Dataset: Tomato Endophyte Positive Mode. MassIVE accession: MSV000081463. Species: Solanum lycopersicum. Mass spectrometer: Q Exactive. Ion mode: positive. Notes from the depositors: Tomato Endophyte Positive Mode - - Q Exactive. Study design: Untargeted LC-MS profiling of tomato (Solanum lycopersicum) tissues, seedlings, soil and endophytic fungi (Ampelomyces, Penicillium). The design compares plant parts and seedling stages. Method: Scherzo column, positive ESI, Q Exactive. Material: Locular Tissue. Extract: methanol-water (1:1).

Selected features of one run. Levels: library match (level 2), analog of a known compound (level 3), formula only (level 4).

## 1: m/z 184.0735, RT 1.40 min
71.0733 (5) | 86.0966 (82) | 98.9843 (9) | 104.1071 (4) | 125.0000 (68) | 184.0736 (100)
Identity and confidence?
[M]+ of Phosphocholine (C5H15NO4P); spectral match. C[N+](C)(C)CCOP(=O)(O)O.
Fragment ions: m/z 184.0736 C5H15NO4P+ (precursor); m/z 125.0000 C2H6O4P+ (loss of C3H9N); m/z 104.1071 C5H14NO+ choline; m/z 98.9843 H4O4P+ (loss of C5H11N); m/z 86.0966 C5H12N+ (loss of H3PO4)

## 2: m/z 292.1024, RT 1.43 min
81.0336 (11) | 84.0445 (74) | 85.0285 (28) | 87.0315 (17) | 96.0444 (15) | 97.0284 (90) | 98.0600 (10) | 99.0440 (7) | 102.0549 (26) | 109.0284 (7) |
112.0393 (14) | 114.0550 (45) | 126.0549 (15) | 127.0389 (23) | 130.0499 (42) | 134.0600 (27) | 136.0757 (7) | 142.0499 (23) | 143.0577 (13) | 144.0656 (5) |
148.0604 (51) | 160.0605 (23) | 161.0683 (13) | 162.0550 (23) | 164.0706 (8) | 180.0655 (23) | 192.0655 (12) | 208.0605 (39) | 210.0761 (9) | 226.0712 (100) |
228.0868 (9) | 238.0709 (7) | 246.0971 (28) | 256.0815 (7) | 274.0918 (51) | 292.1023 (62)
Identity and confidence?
The ion is C11H18NO8+.
Fragment ions: m/z 292.1023 C11H18NO8+ (precursor); m/z 274.0918 C11H16NO7+ (loss of H2O); m/z 256.0815 C11H14NO6+ (loss of 2 H2O); m/z 246.0971 C10H16NO6+ (loss of CH2O2); m/z 238.0709 C11H12NO5+ (loss of 3 H2O); m/z 228.0868 C10H14NO5+ (loss of CH2O2 + H2O); m/z 226.0712 C10H12NO5+ (loss of CH6O3); m/z 210.0761 C10H12NO4+ (loss of CH6O4); m/z 208.0605 C10H10NO4+ (loss of CH8O4); m/z 192.0655 C10H10NO3+ (loss of CH8O5); m/z 180.0655 C9H10NO3+ (loss of C2H8O5); m/z 164.0706 C9H10NO2+ (loss of C2H8O6); m/z 162.0550 C9H8NO2+ (loss of C2H10O6); m/z 160.0605 C6H10NO4+ (loss of C5H8O4); m/z 148.0604 C5H10NO4+ (loss of C6H8O4); m/z 144.0656 C6H10NO3+ (loss of C5H8O5); m/z 142.0499 C6H8NO3+ (loss of C5H10O5); m/z 136.0757 C8H10NO+ (loss of C3H8O7); m/z 134.0600 C8H8NO+ (loss of C3H10O7); m/z 130.0499 C5H8NO3+ (loss of C6H10O5); m/z 127.0389 C6H7O3+ (loss of C5H11NO5); m/z 126.0549 C6H8NO2+ (loss of C5H10O6); m/z 114.0550 C5H8NO2+ (loss of C6H10O6); m/z 112.0393 C5H6NO2+ (loss of C6H12O6); m/z 109.0284 C6H5O2+ (loss of C5H13NO6); m/z 102.0549 C4H8NO2+ (loss of C7H10O6); m/z 99.0440 C5H7O2+ (loss of C6H11NO6); m/z 98.0600 C5H8NO+ (loss of C6H10O7); m/z 97.0284 C5H5O2+ (loss of C6H13NO6); m/z 96.0444 C5H6NO+ (loss of C6H12O7); m/z 85.0285 C4H5O2+; m/z 84.0445 C4H6NO+; m/z 81.0336 C5H5O+

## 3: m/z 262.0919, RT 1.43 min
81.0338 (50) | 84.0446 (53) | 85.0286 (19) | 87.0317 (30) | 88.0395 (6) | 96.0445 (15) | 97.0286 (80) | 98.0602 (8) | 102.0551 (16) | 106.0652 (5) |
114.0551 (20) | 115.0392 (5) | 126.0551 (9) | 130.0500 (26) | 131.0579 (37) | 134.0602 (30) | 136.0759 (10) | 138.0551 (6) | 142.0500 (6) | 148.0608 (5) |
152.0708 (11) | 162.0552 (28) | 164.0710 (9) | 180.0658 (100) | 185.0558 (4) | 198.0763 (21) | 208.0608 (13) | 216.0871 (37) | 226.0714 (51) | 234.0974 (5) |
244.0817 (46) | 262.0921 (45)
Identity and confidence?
The ion is C10H16NO7+.
Fragment ions: m/z 262.0921 C10H16NO7+ (precursor); m/z 244.0817 C10H14NO6+ (loss of H2O); m/z 234.0974 C9H16NO6+ (loss of CO); m/z 226.0714 C10H12NO5+ (loss of 2 H2O); m/z 216.0871 C9H14NO5+ (loss of CH2O2); m/z 208.0608 C10H10NO4+ (loss of 3 H2O); m/z 198.0763 C9H12NO4+ (loss of CH2O2 + H2O); m/z 180.0658 C9H10NO3+ (loss of CH6O4); m/z 164.0710 C9H10NO2+ (loss of CH6O5); m/z 162.0552 C9H8NO2+ (loss of CH8O5); m/z 152.0708 C8H10NO2+ (loss of C2H6O5); m/z 148.0608 C5H10NO4+ (loss of C5H6O3); m/z 142.0500 C6H8NO3+ (loss of C4H8O4); m/z 138.0551 C7H8NO2+ (loss of C3H8O5); m/z 136.0759 C8H10NO+ (loss of C2H6O6); m/z 134.0602 C8H8NO+ (loss of C2H8O6); m/z 130.0500 C5H8NO3+ (loss of C5H8O4); m/z 126.0551 C6H8NO2+ (loss of C4H8O5); m/z 115.0392 C5H7O3+ (loss of C5H9NO4); m/z 114.0551 C5H8NO2+ (loss of C5H8O5); m/z 106.0652 C7H8N+ (loss of C3H8O7); m/z 102.0551 C4H8NO2+ (loss of C6H8O5); m/z 98.0602 C5H8NO+ (loss of C5H8O6); m/z 97.0286 C5H5O2+ (loss of C5H11NO5); m/z 96.0445 C5H6NO+ (loss of C5H10O6); m/z 88.0395 C3H6NO2+ (loss of C7H10O5); m/z 85.0286 C4H5O2+ (loss of C6H11NO5); m/z 84.0446 C4H6NO+ (loss of C6H10O6); m/z 81.0338 C5H5O+ (loss of C5H11NO6)

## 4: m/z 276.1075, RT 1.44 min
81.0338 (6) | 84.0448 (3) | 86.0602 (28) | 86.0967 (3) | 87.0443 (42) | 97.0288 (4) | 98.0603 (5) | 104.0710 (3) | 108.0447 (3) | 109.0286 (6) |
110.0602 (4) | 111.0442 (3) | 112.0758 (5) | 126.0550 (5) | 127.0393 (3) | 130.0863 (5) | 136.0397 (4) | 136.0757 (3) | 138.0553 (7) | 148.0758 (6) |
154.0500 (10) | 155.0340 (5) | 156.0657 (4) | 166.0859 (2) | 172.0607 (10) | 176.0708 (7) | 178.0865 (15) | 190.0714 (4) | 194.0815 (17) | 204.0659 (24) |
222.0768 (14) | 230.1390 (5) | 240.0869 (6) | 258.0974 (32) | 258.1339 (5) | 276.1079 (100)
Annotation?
Ion formula probably C11H18NO7+. Another ion of the same compound would help confirm this.
Fragment ions: m/z 276.1079 C11H18NO7+ (precursor); m/z 258.0974 C11H16NO6+ (loss of H2O); m/z 240.0869 C11H14NO5+ (loss of 2 H2O); m/z 222.0768 C11H12NO4+ (loss of 3 H2O); m/z 204.0659 C11H10NO3+ (loss of H8O4); m/z 194.0815 C10H12NO3+ (loss of CH6O4); m/z 190.0714 C7H12NO5+ (loss of C4H6O2); m/z 178.0865 C10H12NO2+ (loss of CH6O5); m/z 176.0708 C10H10NO2+ (loss of CH8O5); m/z 172.0607 C7H10NO4+ (loss of C4H8O3); m/z 166.0859 C9H12NO2+ (loss of C2H6O5); m/z 156.0657 C7H10NO3+ (loss of C4H8O4); m/z 155.0340 C7H7O4+ (loss of C4H11NO3); m/z 154.0500 C7H8NO3+ (loss of C4H10O4); m/z 148.0758 C9H10NO+ (loss of C2H8O6); m/z 138.0553 C7H8NO2+ (loss of C4H10O5); m/z 136.0757 C8H10NO+ (loss of C3H8O6); m/z 136.0397 C7H6NO2+ (loss of C4H12O5); m/z 130.0863 C6H12NO2+ (loss of C5H6O5); m/z 127.0393 C6H7O3+ (loss of C5H11NO4); m/z 126.0550 C6H8NO2+ (loss of C5H10O5); m/z 112.0758 C6H10NO+ (loss of C5H8O6); m/z 111.0442 C6H7O2+ (loss of C5H11NO5); m/z 110.0602 C6H8NO+ (loss of C5H10O6); m/z 109.0286 C6H5O2+ (loss of C5H13NO5); m/z 108.0447 C6H6NO+ (loss of C5H12O6); m/z 104.0710 C4H10NO2+ (loss of C7H8O5); m/z 98.0603 C5H8NO+ (loss of C6H10O6); m/z 97.0288 C5H5O2+ (loss of C6H13NO5); m/z 87.0443 C4H7O2+ (loss of C7H11NO5); m/z 86.0967 C5H12N+ (loss of C6H6O7); m/z 86.0602 C4H8NO+ (loss of C7H10O6); m/z 84.0448 C4H6NO+ (loss of C7H12O6); m/z 81.0338 C5H5O+ (loss of C6H13NO6)

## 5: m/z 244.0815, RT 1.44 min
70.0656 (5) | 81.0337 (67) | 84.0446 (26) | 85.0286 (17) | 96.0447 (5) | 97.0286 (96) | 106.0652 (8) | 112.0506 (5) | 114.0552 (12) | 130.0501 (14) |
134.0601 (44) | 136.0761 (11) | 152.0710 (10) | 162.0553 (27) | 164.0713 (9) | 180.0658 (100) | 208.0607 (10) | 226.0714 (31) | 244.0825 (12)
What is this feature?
The ion is C10H14NO6+.
Fragment ions: m/z 244.0825 C10H14NO6+ (precursor); m/z 226.0714 C10H12NO5+ (loss of H2O); m/z 208.0607 C10H10NO4+ (loss of 2 H2O); m/z 180.0658 C9H10NO3+ (loss of CH2O2 + H2O); m/z 164.0713 C9H10NO2+ (loss of CH4O4); m/z 162.0553 C9H8NO2+ (loss of CH6O4); m/z 152.0710 C8H10NO2+ (loss of C2H4O4); m/z 136.0761 C8H10NO+ (loss of C2H4O5); m/z 134.0601 C8H8NO+ (loss of C2H6O5); m/z 130.0501 C5H8NO3+ (loss of C5H6O3); m/z 114.0552 C5H8NO2+ (loss of C5H6O4); m/z 106.0652 C7H8N+ (loss of C3H6O6); m/z 97.0286 C5H5O2+ (loss of C5H9NO4); m/z 96.0447 C5H6NO+ (loss of C5H8O5); m/z 85.0286 C4H5O2+ (loss of C6H9NO4); m/z 84.0446 C4H6NO+ (loss of C6H8O5); m/z 81.0337 C5H5O+ (loss of C5H9NO5); m/z 70.0656 C4H8N+ (loss of C6H6O6)
